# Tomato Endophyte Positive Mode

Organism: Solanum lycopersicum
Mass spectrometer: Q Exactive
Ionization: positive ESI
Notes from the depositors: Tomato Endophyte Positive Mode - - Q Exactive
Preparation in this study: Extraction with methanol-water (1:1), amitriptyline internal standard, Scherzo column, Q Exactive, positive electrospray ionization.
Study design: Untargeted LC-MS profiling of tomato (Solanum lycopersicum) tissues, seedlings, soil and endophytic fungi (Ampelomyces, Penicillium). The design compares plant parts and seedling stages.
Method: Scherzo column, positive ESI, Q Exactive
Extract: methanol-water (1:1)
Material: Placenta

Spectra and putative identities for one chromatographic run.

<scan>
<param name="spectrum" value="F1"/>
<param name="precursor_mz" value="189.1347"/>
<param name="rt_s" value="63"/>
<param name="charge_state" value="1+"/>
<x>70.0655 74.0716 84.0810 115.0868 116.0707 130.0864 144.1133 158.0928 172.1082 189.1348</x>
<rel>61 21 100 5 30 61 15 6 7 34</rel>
<assignment>"C4H8N+" "" "C5H10N+" "C5H11N2O+ loss of C2H6N2O" "C5H10NO2+ loss of C2H7N3" "C6H12NO2+ loss of CH5N3" "C6H14N3O+ loss of CH3NO" "C6H12N3O2+ loss of CH5N" "C7H14N3O2+ loss of NH3" "C7H17N4O2+ precursor"</assignment>
</scan>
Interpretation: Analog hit: Arginine | N=C(N)NCCCC(N)C(=O)O | [M+H]+ | delta +14.0157 | +CH2. (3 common, 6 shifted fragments) Likely C7H16N4O2, observed as [M+H]+. The link is tentative.

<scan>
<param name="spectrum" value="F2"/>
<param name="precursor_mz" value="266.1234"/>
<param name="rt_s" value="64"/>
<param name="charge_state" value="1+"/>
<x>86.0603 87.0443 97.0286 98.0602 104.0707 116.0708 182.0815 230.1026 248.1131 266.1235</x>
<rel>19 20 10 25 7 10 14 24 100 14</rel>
<assignment>"C4H8NO+" "C4H7O2+" "C5H5O2+" "C5H8NO+" "C4H10NO2+" "C5H10NO2+" "C9H12NO3+ loss of CH8O4" "C10H16NO5+ loss of 2 H2O" "C10H18NO6+ loss of H2O" "C10H20NO7+ precursor"</assignment>
</scan>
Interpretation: The ion is C10H20NO7+. Likely class: Carboxylic acids and derivatives. Confidence 1.00.

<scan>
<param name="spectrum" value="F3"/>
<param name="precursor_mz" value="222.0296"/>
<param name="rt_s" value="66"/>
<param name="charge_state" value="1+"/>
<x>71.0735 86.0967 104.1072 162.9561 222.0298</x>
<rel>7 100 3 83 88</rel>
<assignment>"" "C5H12N+" "" "C2H5KO4P+ loss of C3H9N" "C5H14KNO4P+ precursor"</assignment>
</scan>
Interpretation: Best structure, with high confidence: Phosphocholine, C[N+](C)(C)CCOP(=O)([O-])O (C5H14NO4P, [M+K]+). Confidence 0.92.
Ranked candidates for C5H14NO4P [M+K]+: Phosphocholine, C[N+](C)(C)CCOP(=O)([O-])O 0.92; something else 0.08

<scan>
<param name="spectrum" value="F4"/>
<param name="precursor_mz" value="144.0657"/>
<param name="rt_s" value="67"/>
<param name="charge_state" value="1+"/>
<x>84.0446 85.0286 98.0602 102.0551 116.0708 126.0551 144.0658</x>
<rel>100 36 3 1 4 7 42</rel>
<assignment>"C4H6NO+ loss of C2H4O2" "C4H5O2+ loss of C2H5NO" "" "" "C5H10NO2+ loss of CO" "C6H8NO2+ loss of H2O" "C6H10NO3+ precursor"</assignment>
</scan>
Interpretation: The ion is C6H10NO3+. Confidence 1.00.

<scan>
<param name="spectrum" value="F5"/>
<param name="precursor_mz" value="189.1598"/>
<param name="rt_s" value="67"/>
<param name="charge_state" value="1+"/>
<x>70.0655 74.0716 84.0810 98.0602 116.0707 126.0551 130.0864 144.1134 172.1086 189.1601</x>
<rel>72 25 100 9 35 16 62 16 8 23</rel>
<assignment>"C4H8N+" "" "C5H10N+" "C5H8NO+ loss of C4H13NO" "C5H10NO2+ loss of C4H11N" "" "C6H12NO2+ loss of C3H9N" "" "" "C9H21N2O2+ precursor"</assignment>
</scan>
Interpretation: The ion is C9H21N2O2+. Confidence 1.00.

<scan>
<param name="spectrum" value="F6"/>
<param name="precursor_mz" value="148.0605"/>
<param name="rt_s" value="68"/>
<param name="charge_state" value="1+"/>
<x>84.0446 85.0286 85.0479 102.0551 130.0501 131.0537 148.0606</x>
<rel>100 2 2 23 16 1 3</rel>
<assignment>"C4H6NO+ loss of CH2O2 + H2O" "C4H5O2+ loss of CH5NO2" "" "C4H8NO2+ loss of CH2O2" "C5H8NO3+ loss of H2O" "" "C5H10NO4+ precursor"</assignment>
</scan>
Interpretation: C5H9NO4, seen as [M+H]+. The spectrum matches glutamic acid, C(CC(=O)O)C(N)C(=O)O (MSI level 2). Stereochemistry is not determined.

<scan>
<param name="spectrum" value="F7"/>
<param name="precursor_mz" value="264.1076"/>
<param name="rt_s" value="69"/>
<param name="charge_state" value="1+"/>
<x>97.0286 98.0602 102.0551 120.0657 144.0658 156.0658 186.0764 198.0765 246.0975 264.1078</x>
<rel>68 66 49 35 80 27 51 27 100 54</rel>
<assignment>"C5H5O2+" "C5H8NO+" "C4H8NO2+" "C4H10NO3+" "C6H10NO3+" "C7H10NO3+" "C8H12NO4+ loss of C2H6O3" "C9H12NO4+ loss of CH6O3" "C10H16NO6+ loss of H2O" "C10H18NO7+ precursor"</assignment>
</scan>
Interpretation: The ion is C10H18NO7+. Confidence 0.98.

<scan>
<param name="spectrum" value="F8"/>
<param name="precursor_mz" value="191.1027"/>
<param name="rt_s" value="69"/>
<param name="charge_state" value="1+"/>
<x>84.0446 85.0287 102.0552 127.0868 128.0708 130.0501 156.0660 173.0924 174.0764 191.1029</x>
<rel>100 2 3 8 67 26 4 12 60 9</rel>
<assignment>"C4H6NO+" "" "" "C6H11N2O+ loss of CH2O2 + H2O" "C6H10NO2+ loss of CH5NO2" "C5H8NO3+ loss of C2H7NO" "C7H10NO3+ loss of H2O + NH3" "C7H13N2O3+ loss of H2O" "C7H12NO4+ loss of NH3" "C7H15N2O4+ precursor"</assignment>
</scan>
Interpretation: Ion C7H15N2O4+, likely [M+H]+ of C7H14N2O4; structure open. Confidence 0.99.
Ranked candidates for C7H14N2O4 [M+H]+: n5-(2-hydroxyethyl)-l-glutamine, NC(CCC(=O)NCCO)C(=O)O 0.41; something else 0.59

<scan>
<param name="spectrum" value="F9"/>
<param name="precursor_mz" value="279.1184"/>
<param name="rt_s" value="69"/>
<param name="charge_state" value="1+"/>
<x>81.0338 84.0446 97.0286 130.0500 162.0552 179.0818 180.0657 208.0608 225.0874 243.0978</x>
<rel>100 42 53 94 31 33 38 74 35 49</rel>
<assignment>"C5H5O+" "C4H6NO+" "C5H5O2+" "C5H8NO3+" "C9H8NO2+" "C9H11N2O2+" "C9H10NO3+ loss of CH9NO4" "C10H10NO4+ loss of H9NO3" "C10H13N2O4+ loss of 3 H2O" "C10H15N2O5+ loss of 2 H2O"</assignment>
</scan>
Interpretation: Ion C10H19N2O7+, likely [M+H]+ of C10H18N2O7; structure open. Likely class: Carboxylic acids and derivatives. Confidence 0.96.

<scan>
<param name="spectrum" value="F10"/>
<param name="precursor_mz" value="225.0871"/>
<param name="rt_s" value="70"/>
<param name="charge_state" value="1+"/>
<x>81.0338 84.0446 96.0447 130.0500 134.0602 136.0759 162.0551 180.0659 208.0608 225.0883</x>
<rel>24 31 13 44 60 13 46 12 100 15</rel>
<assignment>"C5H5O+" "C4H6NO+" "C5H6NO+" "C5H8NO3+ loss of C5H5NO" "C8H8NO+ loss of C2H5NO3" "C8H10NO+ loss of C2H3NO3" "C9H8NO2+ loss of CH5NO2" "C9H10NO3+ loss of CH3NO" "C10H10NO4+ loss of NH3" "C10H13N2O4+ precursor"</assignment>
</scan>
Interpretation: The ion is C10H13N2O4+. Likely class: Carboxylic acids and derivatives. Confidence 1.00.

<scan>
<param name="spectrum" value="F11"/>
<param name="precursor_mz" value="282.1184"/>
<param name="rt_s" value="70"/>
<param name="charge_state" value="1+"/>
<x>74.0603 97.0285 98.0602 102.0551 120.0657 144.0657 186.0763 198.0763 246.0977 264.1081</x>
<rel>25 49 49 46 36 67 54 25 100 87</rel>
<assignment>"C3H8NO+" "C5H5O2+" "C5H8NO+" "C4H8NO2+" "C4H10NO3+" "C6H10NO3+" "C8H12NO4+ loss of C2H8O4" "C9H12NO4+ loss of CH8O4" "C10H16NO6+ loss of 2 H2O" "C10H18NO7+ loss of H2O"</assignment>
</scan>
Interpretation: Ion C10H20NO8+, likely [M+H]+ of C10H19NO8; structure open. Confidence 0.99.
Ranked candidates for C10H19NO8 [M+H]+: CC(O)C(NCC1(O)OCC(O)C(O)C1O)C(=O)O 0.09; CC(O)C(NCC(=O)C(O)C(O)C(O)CO)C(=O)O 0.06; CC(O)C(NC(C=O)C(O)C(O)C(O)CO)C(=O)O (in silico) 0.06; N-(1-Deoxy-1-fructosyl)threonine, CC(O)C(NCC1(O)OC(CO)C(O)C1O)C(=O)O 0.04; something else 0.75

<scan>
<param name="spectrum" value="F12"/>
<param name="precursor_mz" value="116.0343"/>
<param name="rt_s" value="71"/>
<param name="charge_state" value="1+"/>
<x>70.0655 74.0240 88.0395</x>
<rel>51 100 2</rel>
<assignment>"" "C2H4NO2+ loss of C2H2O" ""</assignment>
</scan>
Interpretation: The ion is C4H6NO3+. Confidence 1.00.
Ranked candidates for C4H5NO3 [M+H]+: 3-aminooxolane-2,5-dione, NC1CC(=O)OC1=O 0.22; 4-oxoazetidine-2-carboxylic acid, O=C1CC(C(=O)O)N1 0.05; something else 0.73

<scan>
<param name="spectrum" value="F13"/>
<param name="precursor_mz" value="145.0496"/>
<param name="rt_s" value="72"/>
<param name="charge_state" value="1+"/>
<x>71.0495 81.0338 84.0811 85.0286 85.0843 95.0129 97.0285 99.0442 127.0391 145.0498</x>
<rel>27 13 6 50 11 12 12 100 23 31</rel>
<assignment>"C4H7O+ loss of C2H2O3" "C5H5O+ loss of CH2O2 + H2O" "" "C4H5O2+ loss of C2H4O2" "" "C5H3O2+ loss of CH6O2" "C5H5O2+ loss of CH4O2" "C5H7O2+ loss of CH2O2" "C6H7O3+ loss of H2O" "C6H9O4+ precursor"</assignment>
</scan>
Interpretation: The ion is C6H9O4+. Confidence 1.00.

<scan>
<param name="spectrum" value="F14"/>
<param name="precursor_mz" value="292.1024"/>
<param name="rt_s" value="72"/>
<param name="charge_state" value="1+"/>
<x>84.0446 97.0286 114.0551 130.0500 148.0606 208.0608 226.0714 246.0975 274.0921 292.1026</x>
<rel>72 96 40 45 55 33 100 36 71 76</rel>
<assignment>"C4H6NO+" "C5H5O2+" "C5H8NO2+" "C5H8NO3+" "C5H10NO4+" "C10H10NO4+ loss of CH8O4" "C10H12NO5+ loss of CH6O3" "C10H16NO6+ loss of CH2O2" "C11H16NO7+ loss of H2O" "C11H18NO8+ precursor"</assignment>
</scan>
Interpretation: The ion is C11H18NO8+. Confidence 1.00.

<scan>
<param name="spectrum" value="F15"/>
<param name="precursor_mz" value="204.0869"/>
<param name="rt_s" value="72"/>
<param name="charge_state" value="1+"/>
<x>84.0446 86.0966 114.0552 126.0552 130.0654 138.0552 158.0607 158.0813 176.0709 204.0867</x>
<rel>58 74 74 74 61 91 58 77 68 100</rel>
<assignment>"C4H6NO+" "C5H12N+" "C5H8NO2+ loss of C3H6O3" "C6H8NO2+ loss of C2H6O3" "" "C7H8NO2+ loss of CH6O3" "" "C7H12NO3+ loss of CH2O2" "" "C8H14NO5+ precursor"</assignment>
</scan>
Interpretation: The ion is C8H14NO5+. Confidence 0.99.
Ranked candidates: CN(C=O)C1C(O)OC(CO)C(O)C1O as [M+H-H2O]+ 0.18; CC1=NC2C(O1)OC(CO)C(O)C2O as [M+H]+ 0.06; N-acetylglucosamine, CC(=O)NC1C(O)OC(CO)C(O)C1O as [M+H-H2O]+ 0.04; something else 0.72

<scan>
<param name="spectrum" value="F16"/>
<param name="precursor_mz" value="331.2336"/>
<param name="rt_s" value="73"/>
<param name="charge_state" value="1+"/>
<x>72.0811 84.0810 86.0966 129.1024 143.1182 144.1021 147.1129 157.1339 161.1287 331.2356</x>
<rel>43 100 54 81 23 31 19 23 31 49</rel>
<assignment>"C4H10N+" "C5H10N+" "C5H12N+" "C6H13N2O+" "C7H15N2O+" "C7H14NO2+" "C6H15N2O2+" "C8H17N2O+" "C7H17N2O2+" "C15H31N4O4+ precursor"</assignment>
</scan>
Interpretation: Ion C15H31N4O4+, likely [M+H]+ of C15H30N4O4; structure open. Confidence 0.98.

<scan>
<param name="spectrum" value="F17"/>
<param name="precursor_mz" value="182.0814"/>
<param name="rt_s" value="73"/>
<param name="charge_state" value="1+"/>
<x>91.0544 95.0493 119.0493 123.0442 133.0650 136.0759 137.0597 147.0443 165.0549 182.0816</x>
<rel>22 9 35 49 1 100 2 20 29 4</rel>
<assignment>"C7H7+ loss of C2H5NO3" "C6H7O+ loss of C3H5NO2" "C8H7O+ loss of CH5NO2" "C7H7O2+ loss of C2H5NO" "" "C8H10NO+ loss of CH2O2" "" "C9H7O2+ loss of H2O + NH3" "C9H9O3+ loss of NH3" "C9H12NO3+ precursor"</assignment>
</scan>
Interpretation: C9H11NO3, seen as [M+H]+. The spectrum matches Tyrosine, NC(Cc1ccc(O)cc1)C(=O)O (MSI level 2).

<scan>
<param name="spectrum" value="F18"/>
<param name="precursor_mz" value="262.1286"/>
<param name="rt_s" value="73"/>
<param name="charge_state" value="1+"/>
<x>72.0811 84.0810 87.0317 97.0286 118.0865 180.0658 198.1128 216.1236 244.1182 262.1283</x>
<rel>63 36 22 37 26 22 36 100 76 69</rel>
<assignment>"C4H10N+" "C5H10N+" "" "C5H5O2+" "C5H12NO2+" "C9H10NO3+ loss of C2H10O3" "C10H16NO3+ loss of CH2O2 + H2O" "C10H18NO4+ loss of CH2O2" "C11H18NO5+ loss of H2O" "C11H20NO6+ precursor"</assignment>
</scan>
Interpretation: The ion is C11H20NO6+. Likely class: Carboxylic acids and derivatives. Confidence 1.00.
Ranked candidates for C11H21NO7 [M+H-H2O]+: N-(1-Deoxy-1-fructosyl)valine, CC(C)C(NCC1(O)OC(CO)C(O)C1O)C(=O)O 0.15; CC(C)C(NCC(=O)C(O)C(O)C(O)CO)C(=O)O 0.10; N-(1-deoxy-fructopyranos-1-yl)-valine betaine, CC(C)C(NCC1(O)OCC(O)C(O)C1O)C(=O)O 0.04; something else 0.71

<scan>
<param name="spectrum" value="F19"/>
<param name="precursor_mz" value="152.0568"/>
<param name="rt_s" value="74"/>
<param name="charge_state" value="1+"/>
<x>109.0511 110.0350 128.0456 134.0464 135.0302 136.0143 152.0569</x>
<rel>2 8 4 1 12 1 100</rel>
<assignment>"C4H5N4+ loss of HNCO" "C4H4N3O+ loss of CH2N2" "" "C5H4N5+ loss of H2O" "C5H3N4O+ loss of NH3" "" "C5H6N5O+ precursor"</assignment>
</scan>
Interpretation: Neutral formula C5H5N5O ([M+H]+); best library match guanine, SMILES Nc1nc(O)c2[nH]cnc2n1. A positional isomer or stereoisomer could give the same spectrum.

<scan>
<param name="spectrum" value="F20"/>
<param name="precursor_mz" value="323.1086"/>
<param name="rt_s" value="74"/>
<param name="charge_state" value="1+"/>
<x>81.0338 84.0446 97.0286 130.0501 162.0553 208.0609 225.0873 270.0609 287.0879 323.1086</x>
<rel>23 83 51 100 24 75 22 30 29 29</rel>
<assignment>"C5H5O+" "C4H6NO+" "C5H5O2+" "C5H8NO3+" "C9H8NO2+" "C10H10NO4+" "C10H13N2O4+ loss of CH6O5" "C11H12NO7+ loss of 2 H2O + NH3" "C11H15N2O7+ loss of 2 H2O" "C11H19N2O9+ precursor"</assignment>
</scan>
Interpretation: Ion C11H19N2O9+, likely [M+H]+ of C11H18N2O9; structure open. Confidence 0.95.

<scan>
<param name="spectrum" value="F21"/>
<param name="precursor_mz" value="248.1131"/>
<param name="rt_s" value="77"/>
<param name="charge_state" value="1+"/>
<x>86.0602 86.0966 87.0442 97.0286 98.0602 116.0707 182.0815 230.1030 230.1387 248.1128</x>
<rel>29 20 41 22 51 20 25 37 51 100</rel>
<assignment>"C4H8NO+" "C5H12N+" "C4H7O2+" "C5H5O2+" "C5H8NO+" "C5H10NO2+" "C9H12NO3+ loss of CH6O3" "C10H16NO5+ loss of H2O" "" "C10H18NO6+ precursor"</assignment>
</scan>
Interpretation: The ion is C10H18NO6+. Confidence 1.00.

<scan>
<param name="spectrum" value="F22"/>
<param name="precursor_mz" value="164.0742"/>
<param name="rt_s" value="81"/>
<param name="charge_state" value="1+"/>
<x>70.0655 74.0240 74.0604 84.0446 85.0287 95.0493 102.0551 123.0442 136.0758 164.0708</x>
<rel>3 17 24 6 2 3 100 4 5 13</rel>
<assignment>"" "C2H4NO2+ loss of C4H10S" "C3H8NO+ loss of C3H6OS" "C4H6NO+ loss of C2H8OS" "" "" "C4H8NO2+ loss of C2H6S" "" "" ""</assignment>
</scan>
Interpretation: The ion is C6H14NO2S+. Confidence 1.00.

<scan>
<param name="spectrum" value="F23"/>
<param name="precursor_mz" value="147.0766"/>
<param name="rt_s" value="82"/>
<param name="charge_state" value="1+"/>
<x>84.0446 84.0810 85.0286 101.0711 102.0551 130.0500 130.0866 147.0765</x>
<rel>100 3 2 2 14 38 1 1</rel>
<assignment>"C4H6NO+ loss of CH5NO2" "" "C4H5O2+ loss of CH6N2O" "C4H9N2O+ loss of CH2O2" "C4H8NO2+ loss of CH3NO" "C5H8NO3+ loss of NH3" "" "C5H11N2O3+ precursor"</assignment>
</scan>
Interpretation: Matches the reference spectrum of Glutamine. Formula C5H10N2O3, ion [M+H]+, structure N=C(O)CCC(N)C(=O)O. Regioisomers cannot be ruled out by MS2.

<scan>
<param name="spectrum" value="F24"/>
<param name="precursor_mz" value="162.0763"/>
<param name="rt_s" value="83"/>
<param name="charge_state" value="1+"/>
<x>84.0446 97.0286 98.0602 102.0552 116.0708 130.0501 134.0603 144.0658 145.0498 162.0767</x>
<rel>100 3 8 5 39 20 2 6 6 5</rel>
<assignment>"C4H6NO+ loss of C2H6O3" "" "C5H8NO+ loss of CH2O2 + H2O" "C4H8NO2+ (*CCC(N)C(=O)O)" "C5H10NO2+ loss of CH2O2" "C5H8NO3+ loss of CH4O" "" "C6H10NO3+ loss of H2O" "C6H9O4+ loss of NH3" "C6H12NO4+ precursor"</assignment>
</scan>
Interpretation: [M+H]+, C6H11NO4, COC(=O)CCC(N)C(=O)O, Glutamic acid gamma methyl ester [level 2]

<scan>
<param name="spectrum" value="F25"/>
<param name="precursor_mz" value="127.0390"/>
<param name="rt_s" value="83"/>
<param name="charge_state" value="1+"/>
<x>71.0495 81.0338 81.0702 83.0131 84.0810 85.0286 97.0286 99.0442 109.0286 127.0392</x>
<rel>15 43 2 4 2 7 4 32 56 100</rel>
<assignment>"C4H7O+ loss of C2O2" "C5H5O+ loss of CH2O2" "" "C4H3O2+ loss of C2H4O" "" "C4H5O2+ loss of C2H2O" "" "C5H7O2+ loss of CO" "C6H5O2+ loss of H2O" "C6H7O3+ precursor"</assignment>
</scan>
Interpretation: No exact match. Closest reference: a known compound, Cc1cc(O)c(C)o1 ([M+H]+ 113.0597), shifted by +13.9793 (+O -H2). (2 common, 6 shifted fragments) Likely C6H6O3, observed as [M+H]+. Most simply CH2 oxidized to a carbonyl, position undetermined. The link is tentative.

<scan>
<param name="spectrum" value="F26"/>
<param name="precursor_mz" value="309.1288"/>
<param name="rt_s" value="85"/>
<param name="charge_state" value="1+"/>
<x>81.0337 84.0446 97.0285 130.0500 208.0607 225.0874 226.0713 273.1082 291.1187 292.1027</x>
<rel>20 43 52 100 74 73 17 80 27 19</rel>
<assignment>"C5H5O+" "C4H6NO+" "C5H5O2+" "C5H8NO3+" "C10H10NO4+" "C10H13N2O4+ loss of CH8O4" "C10H12NO5+ loss of CH9NO3" "C11H17N2O6+ loss of 2 H2O" "C11H19N2O7+ loss of H2O" "C11H18NO8+ loss of NH3"</assignment>
</scan>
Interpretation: Ion C11H21N2O8+, likely [M+H]+ of C11H20N2O8; structure open. Confidence 0.99.
Ranked candidates for C11H20N2O8 [M+H]+: NC(=O)CCC(NCC(=O)C(O)C(O)C(O)CO)C(=O)O 0.45; NC(=O)CCC(NC(C=O)C(O)C(O)C(O)CO)C(=O)O (in silico) 0.03; something else 0.52

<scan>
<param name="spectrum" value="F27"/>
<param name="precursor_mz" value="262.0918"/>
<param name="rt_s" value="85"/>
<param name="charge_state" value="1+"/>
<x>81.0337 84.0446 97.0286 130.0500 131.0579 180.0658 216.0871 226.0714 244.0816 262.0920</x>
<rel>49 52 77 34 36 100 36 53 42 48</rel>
<assignment>"C5H5O+" "C4H6NO+" "C5H5O2+" "C5H8NO3+" "" "C9H10NO3+ loss of CH6O4" "C9H14NO5+ loss of CH2O2" "C10H12NO5+ loss of 2 H2O" "C10H14NO6+ loss of H2O" "C10H16NO7+ precursor"</assignment>
</scan>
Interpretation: The ion is C10H16NO7+. Confidence 0.94.

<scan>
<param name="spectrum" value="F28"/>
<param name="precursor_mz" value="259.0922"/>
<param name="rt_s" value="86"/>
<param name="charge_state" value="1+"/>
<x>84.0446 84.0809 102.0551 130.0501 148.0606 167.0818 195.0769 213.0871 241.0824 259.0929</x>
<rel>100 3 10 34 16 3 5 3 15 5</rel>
<assignment>"C4H6NO+" "" "C4H8NO2+" "C5H8NO3+" "C5H10NO4+" "" "C9H11N2O3+ loss of CH2O2 + H2O" "" "C10H13N2O5+ loss of H2O" "C10H15N2O6+ precursor"</assignment>
</scan>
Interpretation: The ion is C10H15N2O6+. Likely class: Carboxylic acids and derivatives. Confidence 1.00.

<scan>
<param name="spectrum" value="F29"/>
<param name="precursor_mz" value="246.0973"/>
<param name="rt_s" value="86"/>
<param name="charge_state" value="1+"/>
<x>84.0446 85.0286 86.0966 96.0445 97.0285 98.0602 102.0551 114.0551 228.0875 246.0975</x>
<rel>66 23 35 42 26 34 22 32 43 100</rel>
<assignment>"C4H6NO+" "C4H5O2+" "C5H12N+" "C5H6NO+" "C5H5O2+" "C5H8NO+" "C4H8NO2+" "C5H8NO2+" "C10H14NO5+ loss of H2O" "C10H16NO6+ precursor"</assignment>
</scan>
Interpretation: The ion is C10H16NO6+. Confidence 0.99.

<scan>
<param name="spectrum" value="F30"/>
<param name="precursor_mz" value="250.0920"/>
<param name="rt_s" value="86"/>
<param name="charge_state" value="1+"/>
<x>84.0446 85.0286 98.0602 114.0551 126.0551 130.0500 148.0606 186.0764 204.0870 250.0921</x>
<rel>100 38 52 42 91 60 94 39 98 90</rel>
<assignment>"C4H6NO+" "C4H5O2+" "C5H8NO+" "C5H8NO2+" "C6H8NO2+" "C5H8NO3+" "C5H10NO4+" "C8H12NO4+ loss of CH2O2 + H2O" "C8H14NO5+ loss of CH2O2" "C9H16NO7+ precursor"</assignment>
</scan>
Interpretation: Ion C9H16NO7+, likely [M+H]+ of C9H15NO7; structure open. Confidence 0.91.
Ranked candidates for C9H15NO7 [M+H]+: O=C(O)CCC(NCCC(O)C(=O)O)C(=O)O (in silico) 0.15; CC(N=CC1(O)OCC(O)C(O)C1O)C(=O)O 0.03; O=C(O)CCC(NCC(O)CC(=O)O)C(=O)O (in silico) 0.03; something else 0.79

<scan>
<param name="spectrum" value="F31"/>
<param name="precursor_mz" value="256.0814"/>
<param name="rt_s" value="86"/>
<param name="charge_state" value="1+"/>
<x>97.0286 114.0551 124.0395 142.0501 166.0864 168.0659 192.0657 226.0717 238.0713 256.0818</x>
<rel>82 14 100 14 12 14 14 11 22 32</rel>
<assignment>"C5H5O2+" "C5H8NO2+" "C6H6NO2+" "C6H8NO3+" "C9H12NO2+ loss of C2H2O4" "C8H10NO3+ loss of C3H4O3" "C10H10NO3+ loss of CH2O2 + H2O" "C10H12NO5+ loss of CH2O" "C11H12NO5+ loss of H2O" "C11H14NO6+ precursor"</assignment>
</scan>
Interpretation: The ion is C11H14NO6+. Confidence 0.99.

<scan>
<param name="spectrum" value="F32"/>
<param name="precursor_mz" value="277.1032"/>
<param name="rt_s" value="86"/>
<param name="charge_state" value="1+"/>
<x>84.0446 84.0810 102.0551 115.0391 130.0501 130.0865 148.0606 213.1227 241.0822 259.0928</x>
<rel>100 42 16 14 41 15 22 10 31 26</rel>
<assignment>"C4H6NO+" "C5H10N+" "C4H8NO2+" "C5H7O3+" "C5H8NO3+" "C6H12NO2+" "C5H10NO4+" "" "C10H13N2O5+ loss of 2 H2O" "C10H15N2O6+ loss of H2O"</assignment>
</scan>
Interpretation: Ion C10H17N2O7+, likely [M+H]+ of C10H16N2O7; structure open. Confidence 0.90.
Ranked candidates for C10H16N2O7 [M+H]+: Glu-glu, NC(CCC(=O)O)C(=O)NC(CCC(=O)O)C(=O)O 0.19; .gamma.-Glutamyl-L-glutamic Acid, NC(CCC(=O)NC(CCC(=O)O)C(=O)O)C(=O)O 0.04; something else 0.77

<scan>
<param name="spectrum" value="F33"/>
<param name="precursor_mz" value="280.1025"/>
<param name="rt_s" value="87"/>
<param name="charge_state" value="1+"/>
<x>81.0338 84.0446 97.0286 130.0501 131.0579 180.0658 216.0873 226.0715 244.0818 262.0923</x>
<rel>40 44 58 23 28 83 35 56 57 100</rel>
<assignment>"C5H5O+" "C4H6NO+" "C5H5O2+" "C5H8NO3+" "" "C9H10NO3+" "C9H14NO5+ loss of CH2O2 + H2O" "C10H12NO5+ loss of 3 H2O" "C10H14NO6+ loss of 2 H2O" "C10H16NO7+ loss of H2O"</assignment>
</scan>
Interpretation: Ion C10H18NO8+, likely [M+H]+ of C10H17NO8; structure open. Likely class: Carboxylic acids and derivatives. Confidence 0.98.
Ranked candidates for C10H17NO8 [M+H]+: O=C(O)CCC(NCC1(O)OCC(O)C1O)C(=O)O (in silico) 0.07; O=C(O)CCC(NCC(=O)C(O)C(O)CO)C(=O)O (in silico) 0.04; NC(CCC(=O)O)C(=O)OCC1OC(O)C(O)C1O 0.04; something else 0.85

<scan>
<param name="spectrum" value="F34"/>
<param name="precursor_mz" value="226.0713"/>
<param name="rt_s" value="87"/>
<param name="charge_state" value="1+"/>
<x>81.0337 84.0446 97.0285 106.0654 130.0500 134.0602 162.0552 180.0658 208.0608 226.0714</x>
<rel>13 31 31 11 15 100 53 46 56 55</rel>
<assignment>"C5H5O+" "C4H6NO+" "C5H5O2+" "C7H8N+" "C5H8NO3+ loss of C5H4O2" "C8H8NO+ loss of C2H4O4" "C9H8NO2+ loss of CH2O2 + H2O" "C9H10NO3+ loss of CH2O2" "C10H10NO4+ loss of H2O" "C10H12NO5+ precursor"</assignment>
</scan>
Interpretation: The ion is C10H12NO5+. Confidence 1.00.

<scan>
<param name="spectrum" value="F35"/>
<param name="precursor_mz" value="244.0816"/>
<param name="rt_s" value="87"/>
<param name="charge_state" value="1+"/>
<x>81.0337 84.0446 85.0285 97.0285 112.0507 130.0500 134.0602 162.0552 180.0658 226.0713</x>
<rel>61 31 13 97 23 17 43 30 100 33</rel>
<assignment>"C5H5O+" "C4H6NO+" "C4H5O2+" "C5H5O2+" "" "C5H8NO3+" "C8H8NO+" "C9H8NO2+ loss of CH6O4" "C9H10NO3+ loss of CH2O2 + H2O" "C10H12NO5+ loss of H2O"</assignment>
</scan>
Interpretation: The ion is C10H14NO6+. Confidence 0.99.

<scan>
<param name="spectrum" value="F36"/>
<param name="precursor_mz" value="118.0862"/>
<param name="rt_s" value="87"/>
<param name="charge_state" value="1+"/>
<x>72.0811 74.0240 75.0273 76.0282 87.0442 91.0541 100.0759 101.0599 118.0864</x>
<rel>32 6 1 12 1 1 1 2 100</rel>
<assignment>"C4H10N+ loss of CH2O2" "C2H4NO2+ loss of C3H8" "" "" "" "" "" "C5H9O2+ loss of NH3" "C5H12NO2+ precursor"</assignment>
</scan>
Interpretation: The ion is C5H12NO2+. Likely class: Carboxylic acids and derivatives. Confidence 1.00.

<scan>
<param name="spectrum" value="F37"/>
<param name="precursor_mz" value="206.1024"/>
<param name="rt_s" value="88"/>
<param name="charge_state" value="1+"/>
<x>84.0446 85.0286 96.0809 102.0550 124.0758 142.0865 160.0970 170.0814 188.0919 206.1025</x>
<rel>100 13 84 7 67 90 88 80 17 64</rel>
<assignment>"C4H6NO+" "C4H5O2+" "C6H10N+" "C4H8NO2+" "C7H10NO+ loss of CH6O4" "C7H12NO2+ loss of CH2O2 + H2O" "C7H14NO3+ loss of CH2O2" "C8H12NO3+ loss of 2 H2O" "C8H14NO4+ loss of H2O" "C8H16NO5+ precursor"</assignment>
</scan>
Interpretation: Ion C8H16NO5+, likely [M+H]+ of C8H15NO5; structure open. Confidence 0.99.

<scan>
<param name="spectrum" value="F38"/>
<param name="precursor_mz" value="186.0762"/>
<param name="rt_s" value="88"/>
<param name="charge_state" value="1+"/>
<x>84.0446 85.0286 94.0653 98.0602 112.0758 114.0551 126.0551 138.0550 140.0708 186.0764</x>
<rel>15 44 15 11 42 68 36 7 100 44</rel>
<assignment>"" "C4H5O2+" "" "" "C6H10NO+ loss of C2H2O3" "C5H8NO2+ loss of C3H4O2" "C6H8NO2+ loss of C2H4O2" "C7H8NO2+ loss of CH4O2" "C7H10NO2+ loss of CH2O2" "C8H12NO4+ precursor"</assignment>
</scan>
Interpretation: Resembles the [M+H-H2O]+ spectrum of Monomethyl glutaric acid (COC(=O)CCCC(=O)O, m/z 129.0546); the precursor differs by +C2H3NO. (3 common, 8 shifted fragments) Ion formula C8H12NO4+. Treat the relationship as a lead only.
